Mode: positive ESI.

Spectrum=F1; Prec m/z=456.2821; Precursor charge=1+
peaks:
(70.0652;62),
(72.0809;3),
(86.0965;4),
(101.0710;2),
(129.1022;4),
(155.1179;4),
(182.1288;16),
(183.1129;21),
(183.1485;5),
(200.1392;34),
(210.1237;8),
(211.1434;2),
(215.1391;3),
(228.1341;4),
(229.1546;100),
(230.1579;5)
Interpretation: Fragments: 229.1546 C11H21N2O3+, 210.1237 C10H16N3O2+, 200.1392 C9H18N3O2+, 183.1129 C9H15N2O2+, 182.1288 C9H16N3O+, 70.0652 C4H8N+. The ion is C21H38N5O6+. (p = 1.00). Retention time: 3.1 min.

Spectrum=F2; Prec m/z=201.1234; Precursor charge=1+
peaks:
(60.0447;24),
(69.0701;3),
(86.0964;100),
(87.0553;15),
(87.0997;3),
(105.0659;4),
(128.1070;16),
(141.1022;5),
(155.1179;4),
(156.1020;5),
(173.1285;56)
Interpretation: Assigned ions: 173.1285 C8H17N2O2+, 86.0964 C5H12N+, 60.0447 C2H6NO+. The ion is C9H17N2O3+. Class: Carboxylic acids and derivatives. Possibly formed in the source. (p = 1.00). Retention time: 3.2 min.

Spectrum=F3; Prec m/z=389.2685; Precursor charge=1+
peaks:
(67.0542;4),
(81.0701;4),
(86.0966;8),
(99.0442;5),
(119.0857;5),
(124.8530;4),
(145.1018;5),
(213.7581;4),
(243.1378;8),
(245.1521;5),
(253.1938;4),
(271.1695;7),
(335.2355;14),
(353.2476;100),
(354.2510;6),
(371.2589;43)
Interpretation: Peaks explained: 371.2589 C24H35O3+, 353.2476 C24H33O2+, 243.1378 C16H19O2+. The ion is C24H37O4+. Class: Steroids and steroid derivatives. (p = 1.00). Retention time: 4.6 min.

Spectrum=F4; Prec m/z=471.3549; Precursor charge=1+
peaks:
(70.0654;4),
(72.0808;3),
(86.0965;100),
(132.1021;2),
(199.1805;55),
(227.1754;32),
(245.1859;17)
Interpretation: Fragment formulas: 227.1754 C12H23N2O2+, 199.1805 C11H23N2O+, 86.0965 C5H12N+. The ion is C24H47N4O5+. (p = 1.00). Retention time: 4.1 min.

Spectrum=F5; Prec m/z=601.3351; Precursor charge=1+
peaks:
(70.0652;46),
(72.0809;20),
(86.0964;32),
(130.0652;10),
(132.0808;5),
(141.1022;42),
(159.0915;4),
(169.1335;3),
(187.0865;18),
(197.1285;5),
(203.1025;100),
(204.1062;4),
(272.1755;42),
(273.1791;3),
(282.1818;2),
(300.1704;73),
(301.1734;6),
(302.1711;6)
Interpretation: Fragment formulas: 300.1704 C17H22N3O2+, 203.1025 C8H15N2O4+, 141.1022 C7H13N2O+, 70.0652 C4H8N+. The ion is C30H45N6O7+. (p = 1.00). Retention time: 3.5 min.

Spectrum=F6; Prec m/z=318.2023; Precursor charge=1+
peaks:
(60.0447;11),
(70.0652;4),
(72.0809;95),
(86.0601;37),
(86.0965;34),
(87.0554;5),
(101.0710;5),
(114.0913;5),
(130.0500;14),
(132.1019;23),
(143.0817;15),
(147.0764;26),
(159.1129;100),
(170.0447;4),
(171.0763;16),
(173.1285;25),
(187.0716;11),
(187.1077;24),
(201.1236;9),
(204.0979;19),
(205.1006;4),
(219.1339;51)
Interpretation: Fragments: 219.1339 C9H19N2O4+, 159.1129 C7H15N2O2+, 72.0809 C4H10N+. Likely formula C14H27N3O5 ([M+H]+, ion C14H28N3O5+). (p = 0.95). Retention time: 2.9 min.
Possible structures for C14H27N3O5 [M+H]+ (probability): 0.30 Val-Ser-Leu, CC(C)CC(NC(=O)C(CO)NC(=O)C(N)C(C)C)C(=O)O; 0.09 Val-Ser-Ile, CCC(C)C(NC(=O)C(CO)NC(=O)C(N)C(C)C)C(=O)O; 0.61 something else

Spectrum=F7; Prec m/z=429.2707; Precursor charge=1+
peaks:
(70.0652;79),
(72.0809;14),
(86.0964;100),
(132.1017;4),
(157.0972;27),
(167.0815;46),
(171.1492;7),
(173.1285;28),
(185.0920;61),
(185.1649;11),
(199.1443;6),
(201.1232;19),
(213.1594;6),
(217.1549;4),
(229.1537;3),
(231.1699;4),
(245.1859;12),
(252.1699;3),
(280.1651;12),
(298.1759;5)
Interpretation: Fragment formulas: 185.0920 C8H13N2O3+, 167.0815 C8H11N2O2+, 86.0964 C5H12N+, 70.0652 C4H8N+. Likely formula C20H36N4O6 ([M+H]+, ion C20H37N4O6+). (p = 0.95). Retention time: 3.3 min.

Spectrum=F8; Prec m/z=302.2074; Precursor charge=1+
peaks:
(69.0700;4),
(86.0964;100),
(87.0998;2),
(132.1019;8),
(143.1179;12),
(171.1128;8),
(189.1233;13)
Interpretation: Main product ions: 189.1233 C8H17N2O3+, 171.1128 C8H15N2O2+, 143.1179 C7H15N2O+, 132.1019 C6H14NO2+, 86.0964 C5H12N+. Likely formula C14H27N3O4 ([M+H]+, ion C14H28N3O4+). (p = 0.98). Retention time: 3.2 min.
Possible structures for C14H27N3O4 [M+H]+ (probability): 0.13 CC(C)CC(N)C(=O)NCC(=O)NC(CC(C)C)C(=O)O; 0.08 Leu-Gly-Ile, CCC(C)C(NC(=O)CNC(=O)C(N)CC(C)C)C(=O)O; 0.07 Ile-Gly-Leu, CCC(C)C(N)C(=O)NCC(=O)NC(CC(C)C)C(=O)O; 0.05 Ile-Gly-Ile, CCC(C)C(N)C(=O)NCC(=O)NC(C(=O)O)C(C)CC; 0.67 something else

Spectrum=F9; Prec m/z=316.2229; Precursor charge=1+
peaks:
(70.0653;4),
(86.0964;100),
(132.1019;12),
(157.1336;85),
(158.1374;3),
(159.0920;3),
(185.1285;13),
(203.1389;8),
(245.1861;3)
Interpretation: Likely formula C15H29N3O4 ([M+H]+, ion C15H30N3O4+). (p = 0.99). Retention time: 3.3 min.
Possible structures for C15H29N3O4 [M+H]+ (probability): 0.08 Ala-Ile-Ile, CCC(C)C(NC(=O)C(NC(=O)C(C)N)C(C)CC)C(=O)O; 0.06 Ala-Ile-Leu, CCC(C)C(NC(=O)C(C)N)C(=O)NC(CC(C)C)C(=O)O; 0.05 Ala-Leu-Ile, CCC(C)C(NC(=O)C(CC(C)C)NC(=O)C(C)N)C(=O)O; 0.03 Ala-Leu-Leu, CC(C)CC(NC(=O)C(CC(C)C)NC(=O)C(C)N)C(=O)O; 0.78 something else

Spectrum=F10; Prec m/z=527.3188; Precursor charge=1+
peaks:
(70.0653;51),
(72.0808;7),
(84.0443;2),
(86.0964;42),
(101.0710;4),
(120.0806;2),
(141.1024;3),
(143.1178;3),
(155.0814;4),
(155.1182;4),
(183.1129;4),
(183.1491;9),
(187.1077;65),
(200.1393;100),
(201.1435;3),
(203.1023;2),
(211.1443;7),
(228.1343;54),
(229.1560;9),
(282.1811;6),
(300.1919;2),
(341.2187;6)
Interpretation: Fragments: 228.1343 C10H18N3O3+, 200.1393 C9H18N3O2+, 187.1077 C8H15N2O3+, 183.1491 C10H19N2O+, 86.0964 C5H12N+, 70.0653 C4H8N+. Likely formula C24H42N6O7 ([M+H]+, ion C24H43N6O7+). (p = 0.94). Retention time: 3.2 min.

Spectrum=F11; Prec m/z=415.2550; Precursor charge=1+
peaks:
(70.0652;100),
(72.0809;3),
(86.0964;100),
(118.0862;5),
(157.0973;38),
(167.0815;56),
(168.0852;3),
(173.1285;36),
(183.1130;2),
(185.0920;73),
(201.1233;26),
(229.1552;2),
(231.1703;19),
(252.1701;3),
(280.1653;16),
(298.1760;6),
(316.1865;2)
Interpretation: Fragments: 185.0920 C8H13N2O3+, 173.1285 C8H17N2O2+, 167.0815 C8H11N2O2+, 157.0973 C7H13N2O2+, 86.0964 C5H12N+, 70.0652 C4H8N+. Likely formula C19H34N4O6 ([M+H]+, ion C19H35N4O6+). (p = 1.00). Retention time: 3.0 min.
Possible structures for C19H34N4O6 [M+H]+ (probability): 0.17 CCC(C)C(NC(=O)C(CO)NC(=O)C1CCCN1)C(=O)NC(C(=O)O)C(C)C (in silico); 0.03 CC(C)CC(NC(=O)C(CO)NC(=O)C1CCCN1)C(=O)NC(C(=O)O)C(C)C (in silico); 0.80 something else

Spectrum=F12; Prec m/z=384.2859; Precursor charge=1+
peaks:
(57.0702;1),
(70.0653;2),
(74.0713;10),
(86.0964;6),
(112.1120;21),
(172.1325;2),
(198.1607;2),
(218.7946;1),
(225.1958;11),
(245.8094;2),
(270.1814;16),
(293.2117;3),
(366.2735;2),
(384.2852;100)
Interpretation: Main product ions: 293.2117 C18H29O3+, 270.1814 C13H24N3O3+, 225.1958 C13H25N2O+, 172.1325 C9H18NO2+, 112.1120 C7H14N+, 86.0964 C5H12N+. Likely formula C20H37N3O4 ([M+H]+, ion C20H38N3O4+). (p = 0.78). Retention time: 4.5 min.

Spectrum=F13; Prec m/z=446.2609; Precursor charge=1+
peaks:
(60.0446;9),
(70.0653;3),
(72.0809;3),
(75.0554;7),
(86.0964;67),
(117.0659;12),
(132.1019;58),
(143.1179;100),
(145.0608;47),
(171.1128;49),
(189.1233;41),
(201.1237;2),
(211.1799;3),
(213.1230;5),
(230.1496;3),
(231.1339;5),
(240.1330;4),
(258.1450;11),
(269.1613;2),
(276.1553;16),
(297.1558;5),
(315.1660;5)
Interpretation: Fragments: 143.1179 C7H15N2O+, 86.0964 C5H12N+. Likely formula C19H35N5O7 ([M+H]+, ion C19H36N5O7+). (p = 1.00). Retention time: 3.1 min.

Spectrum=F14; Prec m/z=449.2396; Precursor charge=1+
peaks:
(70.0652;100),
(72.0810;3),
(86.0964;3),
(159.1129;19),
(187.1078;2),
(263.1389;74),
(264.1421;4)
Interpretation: Peaks explained: 263.1389 C14H19N2O3+, 70.0652 C4H8N+. Likely formula C22H32N4O6 ([M+H]+, ion C22H33N4O6+). (p = 0.99). Retention time: 3.3 min.
Possible structures for C22H32N4O6 [M+H]+ (probability): 0.21 CC(C)C(NC(=O)C(N)CO)C(=O)N1CCCC1C(=O)NC(Cc1ccccc1)C(=O)O (in silico); 0.79 something else

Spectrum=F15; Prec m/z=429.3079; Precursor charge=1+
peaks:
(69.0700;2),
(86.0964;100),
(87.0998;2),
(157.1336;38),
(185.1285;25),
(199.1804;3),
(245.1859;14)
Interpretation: Fragments: 245.1859 C12H25N2O3+, 185.1285 C9H17N2O2+, 157.1336 C8H17N2O+, 86.0964 C5H12N+. Likely formula C21H40N4O5 ([M+H]+, ion C21H41N4O5+). Class: Polypeptides. (p = 0.98). Retention time: 3.6 min.

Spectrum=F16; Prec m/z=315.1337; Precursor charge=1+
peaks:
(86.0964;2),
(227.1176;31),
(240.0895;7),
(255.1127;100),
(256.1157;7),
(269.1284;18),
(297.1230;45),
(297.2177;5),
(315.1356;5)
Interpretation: Assigned ions: 297.1230 C17H17N2O3+, 255.1127 C15H15N2O2+, 227.1176 C14H15N2O+. Likely formula C17H18N2O4 ([M+H]+, ion C17H19N2O4+). (p = 0.98). Retention time: 4.5 min.

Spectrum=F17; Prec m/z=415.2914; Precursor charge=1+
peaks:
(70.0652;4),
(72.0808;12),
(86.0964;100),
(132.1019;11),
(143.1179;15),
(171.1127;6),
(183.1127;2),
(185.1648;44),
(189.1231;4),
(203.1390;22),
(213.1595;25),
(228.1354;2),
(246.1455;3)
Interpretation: Peaks explained: 213.1595 C11H21N2O2+, 203.1390 C9H19N2O3+, 185.1648 C10H21N2O+, 143.1179 C7H15N2O+, 86.0964 C5H12N+, 72.0808 C4H10N+. Likely formula C20H38N4O5 ([M+H]+, ion C20H39N4O5+). (p = 0.92). Retention time: 3.2 min.

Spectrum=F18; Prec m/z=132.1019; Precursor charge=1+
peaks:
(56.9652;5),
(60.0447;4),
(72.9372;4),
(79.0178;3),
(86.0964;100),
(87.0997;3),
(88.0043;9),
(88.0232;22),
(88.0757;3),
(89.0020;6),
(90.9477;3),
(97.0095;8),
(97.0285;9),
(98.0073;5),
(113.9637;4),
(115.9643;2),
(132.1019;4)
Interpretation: Likely formula C6H13NO2 ([M+H]+, ion C6H14NO2+). (p = 0.96). Retention time: 3.9 min.
Possible structures for C6H13NO2 [M+H]+ (probability): 0.49 Leucine, CC(C)CC(N)C(=O)O; 0.08 Isoleucine, CCC(C)C(N)C(=O)O; 0.03 Norleucine, CCCCC(N)C(=O)O; 0.40 something else

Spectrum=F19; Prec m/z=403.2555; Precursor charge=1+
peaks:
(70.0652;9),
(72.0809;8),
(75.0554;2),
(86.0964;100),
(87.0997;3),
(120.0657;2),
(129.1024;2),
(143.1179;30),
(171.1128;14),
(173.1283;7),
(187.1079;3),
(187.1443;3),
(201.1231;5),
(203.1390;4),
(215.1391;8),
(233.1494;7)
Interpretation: Likely formula C18H34N4O6 ([M+H]+, ion C18H35N4O6+). (p = 0.97). Retention time: 3.0 min.

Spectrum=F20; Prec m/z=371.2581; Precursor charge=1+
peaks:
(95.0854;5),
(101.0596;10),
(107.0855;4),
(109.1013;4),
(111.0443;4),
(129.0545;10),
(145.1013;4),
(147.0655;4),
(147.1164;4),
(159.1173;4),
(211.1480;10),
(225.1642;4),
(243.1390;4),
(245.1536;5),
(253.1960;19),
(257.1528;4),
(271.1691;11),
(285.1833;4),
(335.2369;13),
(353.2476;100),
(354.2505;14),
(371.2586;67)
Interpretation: Fragments: 353.2476 C24H33O2+, 335.2369 C24H31O+, 271.1691 C18H23O2+, 253.1960 C19H25+. The ion is C24H35O3+. Class: Steroids and steroid derivatives. (p = 1.00). Retention time: 4.6 min.

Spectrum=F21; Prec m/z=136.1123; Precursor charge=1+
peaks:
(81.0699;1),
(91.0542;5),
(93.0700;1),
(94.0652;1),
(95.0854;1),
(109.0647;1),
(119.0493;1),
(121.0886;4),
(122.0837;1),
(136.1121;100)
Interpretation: Fragments: 94.0652 C6H8N+, 91.0542 C7H7+, 81.0699 C6H9+. The ion is C9H14N+. (p = 1.00). Retention time: 3.8 min.

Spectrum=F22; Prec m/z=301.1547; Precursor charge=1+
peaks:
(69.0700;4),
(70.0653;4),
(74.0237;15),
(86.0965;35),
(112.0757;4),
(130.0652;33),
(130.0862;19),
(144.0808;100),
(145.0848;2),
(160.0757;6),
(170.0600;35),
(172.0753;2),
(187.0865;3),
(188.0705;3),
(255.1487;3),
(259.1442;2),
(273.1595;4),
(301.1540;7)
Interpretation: The ion is C17H21N2O3+. (p = 0.99). Retention time: 3.4 min.

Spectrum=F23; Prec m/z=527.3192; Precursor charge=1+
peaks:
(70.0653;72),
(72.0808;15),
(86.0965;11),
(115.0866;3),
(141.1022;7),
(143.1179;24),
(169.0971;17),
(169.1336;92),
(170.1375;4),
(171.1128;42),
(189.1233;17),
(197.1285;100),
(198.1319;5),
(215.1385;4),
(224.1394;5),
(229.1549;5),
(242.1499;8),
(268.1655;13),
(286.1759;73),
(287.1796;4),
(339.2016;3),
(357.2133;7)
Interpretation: Fragment formulas: 197.1285 C10H17N2O2+, 169.1336 C9H17N2O+. Likely formula C24H42N6O7 ([M+H]+, ion C24H43N6O7+). (p = 0.95). Retention time: 3.0 min.

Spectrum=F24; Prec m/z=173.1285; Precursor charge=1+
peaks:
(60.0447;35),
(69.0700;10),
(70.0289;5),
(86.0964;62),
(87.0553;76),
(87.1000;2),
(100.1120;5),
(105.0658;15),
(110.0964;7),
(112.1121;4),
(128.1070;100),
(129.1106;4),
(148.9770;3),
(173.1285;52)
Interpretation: Peaks explained: 128.1070 C7H14NO+, 87.0553 C3H7N2O+, 86.0964 C5H12N+. The ion is C8H17N2O2+. Class: Carboxylic acids and derivatives. (p = 1.00). Retention time: 3.2 min.

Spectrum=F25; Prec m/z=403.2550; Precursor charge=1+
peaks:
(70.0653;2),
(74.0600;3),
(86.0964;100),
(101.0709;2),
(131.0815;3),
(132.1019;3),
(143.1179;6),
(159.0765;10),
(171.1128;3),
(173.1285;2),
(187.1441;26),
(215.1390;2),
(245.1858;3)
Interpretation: Fragments: 187.1441 C9H19N2O2+, 159.0765 C6H11N2O3+, 143.1179 C7H15N2O+, 86.0964 C5H12N+. Likely formula C18H34N4O6 ([M+H]+, ion C18H35N4O6+). (p = 0.95). Retention time: 3.3 min.

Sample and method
Source given for the study: Mammalia
Instrument: Q Exactive
Method: LC-MS/MS, Q Exactive, DDA
Material: in vitro digested food
Extract: 50% methanol
Data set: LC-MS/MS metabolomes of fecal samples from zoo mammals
